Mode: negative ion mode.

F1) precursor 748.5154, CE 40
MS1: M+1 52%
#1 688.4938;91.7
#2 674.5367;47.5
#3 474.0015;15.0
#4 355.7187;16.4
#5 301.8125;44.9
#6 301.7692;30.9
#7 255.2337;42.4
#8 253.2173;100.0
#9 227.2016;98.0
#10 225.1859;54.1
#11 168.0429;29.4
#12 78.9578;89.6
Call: Assigned ions: 253.2173 C16H29O2-, 227.2016 C14H27O2-. Fragments are those of a phosphatidylcholine. Mass fits PC 30:1, C38H74NO8P, as [M+HCOO]-. Retention 4.8 min.

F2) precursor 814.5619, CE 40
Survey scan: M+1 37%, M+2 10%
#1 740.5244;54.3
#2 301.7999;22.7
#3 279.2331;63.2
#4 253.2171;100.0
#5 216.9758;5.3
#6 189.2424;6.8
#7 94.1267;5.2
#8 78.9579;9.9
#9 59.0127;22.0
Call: Fragments: 740.5244 C41H75NO8P-, 279.2331 C18H31O2-, 253.2171 C16H29O2-, 216.9758 C3H6O9P-. Head-group and chain ions give phosphatidylcholine: PC 16:1_18:2, C42H78NO8P, [M+CH3COO]-. Retention 4.8 min.

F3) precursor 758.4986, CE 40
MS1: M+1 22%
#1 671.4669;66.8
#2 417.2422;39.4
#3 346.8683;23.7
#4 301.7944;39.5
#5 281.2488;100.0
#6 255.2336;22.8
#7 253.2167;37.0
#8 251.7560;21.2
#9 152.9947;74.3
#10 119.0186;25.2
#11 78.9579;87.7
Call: Fragment formulas: 281.2488 C18H33O2-, 152.9947 C3H6O5P-. Fragments are those of a phosphatidylserine. Mass fits PS 16:1_18:1, C40H74NO10P, as [M-H]-. Retention 4.8 min.

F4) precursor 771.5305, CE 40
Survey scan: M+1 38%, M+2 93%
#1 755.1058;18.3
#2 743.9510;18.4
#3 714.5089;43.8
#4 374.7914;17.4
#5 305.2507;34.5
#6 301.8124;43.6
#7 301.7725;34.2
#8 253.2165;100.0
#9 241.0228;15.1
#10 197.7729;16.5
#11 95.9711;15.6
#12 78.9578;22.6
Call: No annotation. Retention 4.8 min.

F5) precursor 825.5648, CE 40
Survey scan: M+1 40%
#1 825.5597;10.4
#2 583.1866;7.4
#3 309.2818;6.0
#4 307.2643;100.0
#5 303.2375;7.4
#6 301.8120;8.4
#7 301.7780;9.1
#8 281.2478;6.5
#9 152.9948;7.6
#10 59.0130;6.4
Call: Fragment formulas: 307.2643 C20H35O2-, 281.2478 C18H33O2-, 152.9948 C3H6O5P-, 59.0130 C2H3O2-. Head-group and chain ions give phosphatidylglycerol (or its isomer BMP): PG 20:2_20:2, C46H83O10P, [M-H]-. Retention 4.8 min.

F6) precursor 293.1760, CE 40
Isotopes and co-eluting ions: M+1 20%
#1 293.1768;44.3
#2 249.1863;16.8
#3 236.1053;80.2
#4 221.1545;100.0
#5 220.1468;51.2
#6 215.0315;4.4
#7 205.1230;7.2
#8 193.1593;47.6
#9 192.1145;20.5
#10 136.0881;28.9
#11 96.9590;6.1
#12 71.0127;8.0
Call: Main product ions: 249.1863 C16H25O2-, 221.1545 C14H21O2-, 205.1230 C13H17O2-, 193.1593 C13H21O-. Precursor ion composition C17H25O4-; no structure assigned. Retention 4.8 min.

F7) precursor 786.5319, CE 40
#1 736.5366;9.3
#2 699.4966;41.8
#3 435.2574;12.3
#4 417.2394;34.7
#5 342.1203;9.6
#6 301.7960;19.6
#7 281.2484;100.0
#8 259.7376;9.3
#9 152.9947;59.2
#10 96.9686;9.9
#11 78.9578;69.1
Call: Assigned ions: 699.4966 C39H72O8P-, 281.2484 C18H33O2-, 152.9947 C3H6O5P-. Level 3: PS 18:1_18:1 | C42H78NO10P | [M-H]-. Double-bond positions are not determined. Retention 4.8 min.

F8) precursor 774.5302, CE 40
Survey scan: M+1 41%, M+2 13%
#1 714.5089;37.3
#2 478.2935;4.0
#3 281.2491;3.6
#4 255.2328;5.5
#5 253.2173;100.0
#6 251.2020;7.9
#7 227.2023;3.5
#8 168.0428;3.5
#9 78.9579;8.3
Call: Fragments: 714.5089 C39H73NO8P-, 255.2328 C16H31O2-, 253.2173 C16H29O2-, 251.2020 C16H27O2-. Lipid: PC 16:1_16:1 (C40H76NO8P, [M+HCOO]-). Retention 4.8 min.

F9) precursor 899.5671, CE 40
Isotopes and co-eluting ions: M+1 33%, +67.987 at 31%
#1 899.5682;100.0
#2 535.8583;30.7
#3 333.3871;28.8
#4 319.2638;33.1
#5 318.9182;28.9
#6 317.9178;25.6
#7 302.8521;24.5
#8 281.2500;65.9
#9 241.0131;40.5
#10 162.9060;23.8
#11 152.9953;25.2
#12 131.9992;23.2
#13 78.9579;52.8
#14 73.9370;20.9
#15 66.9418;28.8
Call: Fragment formulas: 319.2638 C21H35O2-, 152.9953 C3H6O5P-. phosphatidylinositol; PI 18:1_21:3; C48H85O13P; [M-H]-. Retention 4.8 min.

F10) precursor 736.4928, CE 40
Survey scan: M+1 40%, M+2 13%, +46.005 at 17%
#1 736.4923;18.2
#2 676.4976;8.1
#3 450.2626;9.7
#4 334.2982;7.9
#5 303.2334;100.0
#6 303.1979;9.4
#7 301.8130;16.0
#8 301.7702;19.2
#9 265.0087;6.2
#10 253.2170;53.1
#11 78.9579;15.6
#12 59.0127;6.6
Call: Fragment formulas: 450.2626 C21H41NO7P-, 303.2334 C20H31O2-, 253.2170 C16H29O2-. Ion C41H71NO8P-, likely [M-H]- of C41H72NO8P; structure open. Class: Glycerophospholipids. Confidence 0.95. Retention 4.8 min.

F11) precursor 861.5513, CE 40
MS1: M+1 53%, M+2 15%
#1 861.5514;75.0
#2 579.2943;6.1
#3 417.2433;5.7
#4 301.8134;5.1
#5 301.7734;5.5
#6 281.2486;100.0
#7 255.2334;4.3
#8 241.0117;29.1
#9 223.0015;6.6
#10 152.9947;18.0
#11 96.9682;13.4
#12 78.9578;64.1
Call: Main product ions: 281.2486 C18H33O2-, 241.0117 C6H10O8P-, 152.9947 C3H6O5P-. Lipid: PI 18:1_18:1 (C45H83O13P, [M-H]-). Retention 4.8 min.

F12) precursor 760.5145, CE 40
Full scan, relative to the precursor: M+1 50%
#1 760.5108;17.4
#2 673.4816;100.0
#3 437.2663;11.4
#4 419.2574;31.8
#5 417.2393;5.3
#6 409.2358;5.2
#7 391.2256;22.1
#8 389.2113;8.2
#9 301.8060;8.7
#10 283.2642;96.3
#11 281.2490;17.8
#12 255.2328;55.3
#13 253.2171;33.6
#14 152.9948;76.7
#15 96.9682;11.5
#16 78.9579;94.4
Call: Main product ions: 673.4816 C37H70O8P-, 419.2574 C21H40O6P-, 283.2642 C18H35O2-, 255.2328 C16H31O2-, 253.2171 C16H29O2-, 152.9948 C3H6O5P-. PS 34:1, C40H76NO10P, [M-H]-; phosphatidylserine by its class-specific fragments. Retention 4.8 min.

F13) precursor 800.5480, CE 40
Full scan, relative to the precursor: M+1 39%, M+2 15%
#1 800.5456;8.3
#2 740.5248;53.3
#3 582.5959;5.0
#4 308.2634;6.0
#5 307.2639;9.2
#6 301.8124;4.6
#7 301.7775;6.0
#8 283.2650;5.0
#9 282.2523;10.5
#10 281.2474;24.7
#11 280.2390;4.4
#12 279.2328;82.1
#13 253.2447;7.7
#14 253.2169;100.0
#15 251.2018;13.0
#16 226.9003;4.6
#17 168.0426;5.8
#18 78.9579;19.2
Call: Assigned ions: 740.5248 C41H75NO8P-, 307.2639 C20H35O2-, 281.2474 C18H33O2-, 279.2328 C18H31O2-, 253.2169 C16H29O2-, 251.2018 C16H27O2-. Lipid: PC 16:1_18:2 (C42H78NO8P, [M+HCOO]-). Retention 4.8 min.

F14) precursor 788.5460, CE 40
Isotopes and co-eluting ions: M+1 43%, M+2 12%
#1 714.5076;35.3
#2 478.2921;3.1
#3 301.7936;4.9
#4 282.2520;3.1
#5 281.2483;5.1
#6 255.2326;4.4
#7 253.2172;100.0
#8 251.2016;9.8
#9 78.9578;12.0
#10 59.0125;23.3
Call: Level 3: PC 16:1_16:1 | C40H76NO8P | [M+CH3COO]-. Retention 4.9 min.

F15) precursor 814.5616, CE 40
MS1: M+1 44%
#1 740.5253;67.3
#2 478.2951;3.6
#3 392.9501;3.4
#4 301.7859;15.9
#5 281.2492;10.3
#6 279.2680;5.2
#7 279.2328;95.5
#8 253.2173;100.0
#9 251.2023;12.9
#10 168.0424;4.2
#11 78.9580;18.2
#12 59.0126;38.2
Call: Fragments are those of a phosphatidylcholine. Mass fits PC 16:1_18:2, C42H78NO8P, as [M+CH3COO]-. Retention 4.9 min.

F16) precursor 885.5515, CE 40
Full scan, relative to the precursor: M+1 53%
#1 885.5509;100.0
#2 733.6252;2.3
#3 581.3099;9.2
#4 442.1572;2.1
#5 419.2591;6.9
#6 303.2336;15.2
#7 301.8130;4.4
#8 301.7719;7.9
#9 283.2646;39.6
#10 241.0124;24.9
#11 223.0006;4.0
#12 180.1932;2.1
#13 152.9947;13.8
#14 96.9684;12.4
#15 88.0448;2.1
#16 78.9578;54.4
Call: Main product ions: 303.2336 C20H31O2-, 283.2646 C18H35O2-, 241.0124 C6H10O8P-, 152.9947 C3H6O5P-. Fragments are those of a phosphatidylinositol. Mass fits PI 18:0_20:4, C47H83O13P, as [M-H]-. Retention 4.9 min.

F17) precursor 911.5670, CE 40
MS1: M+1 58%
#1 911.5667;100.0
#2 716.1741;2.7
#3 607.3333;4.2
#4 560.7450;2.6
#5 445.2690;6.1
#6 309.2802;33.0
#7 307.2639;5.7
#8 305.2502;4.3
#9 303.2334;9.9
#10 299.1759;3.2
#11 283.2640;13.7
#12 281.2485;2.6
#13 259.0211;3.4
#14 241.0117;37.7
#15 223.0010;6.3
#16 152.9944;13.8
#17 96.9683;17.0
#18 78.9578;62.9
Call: Fragments: 309.2802 C20H37O2-, 303.2334 C20H31O2-, 283.2640 C18H35O2-, 241.0117 C6H10O8P-. PI 40:5, C49H85O13P, [M-H]-; phosphatidylinositol by its class-specific fragments. Retention 4.9 min.

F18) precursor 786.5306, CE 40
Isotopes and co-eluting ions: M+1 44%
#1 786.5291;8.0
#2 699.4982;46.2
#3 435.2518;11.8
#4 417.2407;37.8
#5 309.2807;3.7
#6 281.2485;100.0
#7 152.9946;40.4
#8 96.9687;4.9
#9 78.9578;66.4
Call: Peaks explained: 699.4982 C39H72O8P-, 281.2485 C18H33O2-. phosphatidylserine; PS 18:1_18:1; C42H78NO10P; [M-H]-. Retention 4.9 min.

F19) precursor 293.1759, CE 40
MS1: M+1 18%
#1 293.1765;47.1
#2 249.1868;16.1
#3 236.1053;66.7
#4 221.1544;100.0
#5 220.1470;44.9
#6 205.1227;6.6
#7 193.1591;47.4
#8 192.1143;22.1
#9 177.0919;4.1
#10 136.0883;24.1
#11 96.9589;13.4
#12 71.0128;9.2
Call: Fragment formulas: 221.1544 C14H21O2-, 205.1227 C13H17O2-, 193.1591 C13H21O-, 71.0128 C3H3O2-. Formula only (level 4): ion C17H25O4-; adduct uncertain. Retention 4.9 min.

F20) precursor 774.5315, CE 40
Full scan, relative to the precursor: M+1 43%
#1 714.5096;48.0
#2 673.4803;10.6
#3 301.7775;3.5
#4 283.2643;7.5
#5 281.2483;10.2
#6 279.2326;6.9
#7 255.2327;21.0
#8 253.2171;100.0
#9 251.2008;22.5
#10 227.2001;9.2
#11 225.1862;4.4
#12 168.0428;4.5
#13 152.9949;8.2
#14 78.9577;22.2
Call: Fragments: 673.4803 C37H70O8P-, 281.2483 C18H33O2-, 255.2327 C16H31O2-, 253.2171 C16H29O2-, 251.2008 C16H27O2-, 152.9949 C3H6O5P-. Lipid: PC 16:1_16:1 (C40H76NO8P, [M+HCOO]-). Retention 4.9 min.

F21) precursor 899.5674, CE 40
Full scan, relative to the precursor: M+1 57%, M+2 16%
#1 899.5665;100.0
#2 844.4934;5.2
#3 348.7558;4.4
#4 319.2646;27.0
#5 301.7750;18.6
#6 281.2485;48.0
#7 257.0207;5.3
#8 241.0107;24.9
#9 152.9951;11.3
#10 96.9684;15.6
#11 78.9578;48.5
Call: Fragments are those of a phosphatidylinositol. Mass fits PI 18:1_21:3, C48H85O13P, as [M-H]-. Retention 4.9 min.

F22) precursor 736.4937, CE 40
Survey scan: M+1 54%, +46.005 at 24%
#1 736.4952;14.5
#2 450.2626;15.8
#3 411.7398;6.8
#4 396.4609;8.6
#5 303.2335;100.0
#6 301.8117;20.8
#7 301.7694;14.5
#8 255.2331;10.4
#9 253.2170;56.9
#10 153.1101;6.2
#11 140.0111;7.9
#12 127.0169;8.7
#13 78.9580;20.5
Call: Peaks explained: 303.2335 C20H31O2-, 253.2170 C16H29O2-. Level 3: PE 16:1_20:4 | C41H72NO8P | [M-H]-. Retention 4.9 min.

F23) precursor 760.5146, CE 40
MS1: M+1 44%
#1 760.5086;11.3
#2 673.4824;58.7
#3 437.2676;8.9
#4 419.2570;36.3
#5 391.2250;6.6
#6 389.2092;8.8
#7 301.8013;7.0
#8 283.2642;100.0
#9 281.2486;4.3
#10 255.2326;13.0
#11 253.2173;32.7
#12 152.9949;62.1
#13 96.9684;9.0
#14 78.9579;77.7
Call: Peaks explained: 283.2642 C18H35O2-, 152.9949 C3H6O5P-. PS 16:1_18:0, C40H76NO10P, [M-H]-; phosphatidylserine by its class-specific fragments. Retention 4.9 min.

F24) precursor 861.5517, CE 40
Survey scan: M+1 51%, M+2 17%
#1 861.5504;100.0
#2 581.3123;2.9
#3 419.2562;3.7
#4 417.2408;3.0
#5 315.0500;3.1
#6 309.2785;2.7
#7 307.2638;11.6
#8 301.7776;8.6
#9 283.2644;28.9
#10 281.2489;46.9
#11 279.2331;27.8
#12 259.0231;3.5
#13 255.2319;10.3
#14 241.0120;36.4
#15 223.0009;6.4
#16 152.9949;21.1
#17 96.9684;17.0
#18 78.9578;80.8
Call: Main product ions: 283.2644 C18H35O2-, 281.2489 C18H33O2-, 279.2331 C18H31O2-, 241.0120 C6H10O8P-. Fragments are those of a phosphatidylinositol. Mass fits PI 36:2, C45H83O13P, as [M-H]-. Retention 4.9 min.

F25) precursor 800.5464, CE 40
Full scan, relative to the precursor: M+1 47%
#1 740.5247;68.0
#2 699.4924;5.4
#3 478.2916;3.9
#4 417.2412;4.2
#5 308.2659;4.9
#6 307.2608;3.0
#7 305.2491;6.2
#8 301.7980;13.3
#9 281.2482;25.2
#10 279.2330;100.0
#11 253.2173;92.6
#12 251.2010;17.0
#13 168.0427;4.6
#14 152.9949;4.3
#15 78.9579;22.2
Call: Assigned ions: 740.5247 C41H75NO8P-, 281.2482 C18H33O2-, 279.2330 C18H31O2-, 253.2173 C16H29O2-. Lipid: PC 16:1_18:2 (C42H78NO8P, [M+HCOO]-). Retention 4.9 min.

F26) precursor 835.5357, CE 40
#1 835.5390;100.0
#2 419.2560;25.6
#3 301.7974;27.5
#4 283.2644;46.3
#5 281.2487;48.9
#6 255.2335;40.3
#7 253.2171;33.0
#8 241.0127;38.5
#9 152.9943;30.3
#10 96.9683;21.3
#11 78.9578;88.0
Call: Fragments are those of a phosphatidylinositol. Mass fits PI 34:1, C43H81O13P, as [M-H]-. Retention 4.9 min.

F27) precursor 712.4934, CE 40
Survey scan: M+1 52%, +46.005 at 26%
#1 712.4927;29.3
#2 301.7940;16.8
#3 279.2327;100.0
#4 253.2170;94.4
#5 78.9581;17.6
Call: Fragment formulas: 279.2327 C18H31O2-, 253.2170 C16H29O2-, 78.9581 O3P-. Ion C39H71NO8P-, likely [M-H]- of C39H72NO8P; structure open. Class: Glycerophospholipids. Confidence 0.98. Retention 4.9 min.

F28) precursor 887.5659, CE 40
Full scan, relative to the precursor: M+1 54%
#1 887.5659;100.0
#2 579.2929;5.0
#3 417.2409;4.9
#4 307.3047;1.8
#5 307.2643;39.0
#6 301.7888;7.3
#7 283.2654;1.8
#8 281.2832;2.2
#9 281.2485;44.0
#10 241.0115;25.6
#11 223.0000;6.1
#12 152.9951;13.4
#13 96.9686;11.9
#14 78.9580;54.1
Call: Main product ions: 307.2643 C20H35O2-, 281.2485 C18H33O2-, 241.0115 C6H10O8P-, 152.9951 C3H6O5P-. Head-group and chain ions give phosphatidylinositol: PI 18:1_20:2, C47H85O13P, [M-H]-. Retention 5.0 min.

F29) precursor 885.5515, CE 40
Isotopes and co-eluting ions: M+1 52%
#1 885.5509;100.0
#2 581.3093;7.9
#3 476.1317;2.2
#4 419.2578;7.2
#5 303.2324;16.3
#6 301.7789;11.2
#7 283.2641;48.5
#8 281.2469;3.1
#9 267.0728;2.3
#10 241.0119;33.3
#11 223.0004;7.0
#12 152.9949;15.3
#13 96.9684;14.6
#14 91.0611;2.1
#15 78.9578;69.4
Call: Fragment formulas: 283.2641 C18H35O2-, 241.0119 C6H10O8P-. Level 3: PI 18:0_20:4 | C47H83O13P | [M-H]-. Retention 5.0 min.

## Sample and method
Organism: Homo sapiens
Acquired on: Thermo Q Exactive HF hybrid Orbitrap
Time: 4 days
Strain: A549
Material: A549 cells
Treatment: mock infection (DMEM only)
Study: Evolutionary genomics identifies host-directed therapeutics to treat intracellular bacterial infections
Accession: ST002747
